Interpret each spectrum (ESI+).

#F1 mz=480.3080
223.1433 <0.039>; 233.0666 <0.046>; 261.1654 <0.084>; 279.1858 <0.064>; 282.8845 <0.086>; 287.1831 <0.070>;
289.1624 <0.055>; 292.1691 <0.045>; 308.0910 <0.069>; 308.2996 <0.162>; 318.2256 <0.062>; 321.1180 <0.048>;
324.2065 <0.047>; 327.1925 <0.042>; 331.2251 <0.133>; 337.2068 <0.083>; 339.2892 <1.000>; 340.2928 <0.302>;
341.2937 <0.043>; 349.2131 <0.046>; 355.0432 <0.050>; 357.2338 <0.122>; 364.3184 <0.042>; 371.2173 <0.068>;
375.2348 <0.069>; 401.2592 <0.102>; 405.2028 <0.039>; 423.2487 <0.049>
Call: Level 3: LPE 18:1 | C23H46NO7P | [M+H]+. Retention time: 393 s.
Peak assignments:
m/z 423.2487 C20H40O7P+ loss of C3H7N
m/z 371.2173 C16H36O7P+ loss of C7H11N
m/z 349.2131 C17H34O5P+ loss of C6H13NO2
m/z 339.2892 C21H39O3+ loss of C2H8NO4P
m/z 331.2251 C21H31O3+ loss of C2H16NO4P
m/z 327.1925 C14H32O6P+ loss of C9H15NO

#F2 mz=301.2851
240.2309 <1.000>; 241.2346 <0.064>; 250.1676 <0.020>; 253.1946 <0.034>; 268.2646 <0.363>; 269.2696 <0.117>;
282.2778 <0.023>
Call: Ion formula C17H37N2O2+; adduct and structure open. (p = 0.91). Retention time: 371 s.
Candidates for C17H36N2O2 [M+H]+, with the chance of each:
17% lauramidopropyl dimethylamine oxide, CCCCCCCCCCCC(=O)NCCC[N+](C)(C)[O-]
83% something else
Peak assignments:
m/z 240.2309 C15H30NO+ loss of C2H7NO

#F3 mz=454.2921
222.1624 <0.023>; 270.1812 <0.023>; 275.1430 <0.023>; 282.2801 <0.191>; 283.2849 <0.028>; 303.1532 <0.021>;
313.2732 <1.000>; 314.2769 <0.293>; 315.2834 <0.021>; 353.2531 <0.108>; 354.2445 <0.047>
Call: LPE 16:0, C21H44NO7P, [M+H]+; lysophosphatidylethanolamine by its class-specific fragments. Branching and the place of the chain on the backbone are not determined. Retention time: 389 s.
Peak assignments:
m/z 313.2732 C19H37O3+ loss of C2H8NO4P
m/z 282.2801 C18H36NO+ loss of C3H9O6P

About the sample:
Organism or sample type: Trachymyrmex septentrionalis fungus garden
MS platform: maXis
Sample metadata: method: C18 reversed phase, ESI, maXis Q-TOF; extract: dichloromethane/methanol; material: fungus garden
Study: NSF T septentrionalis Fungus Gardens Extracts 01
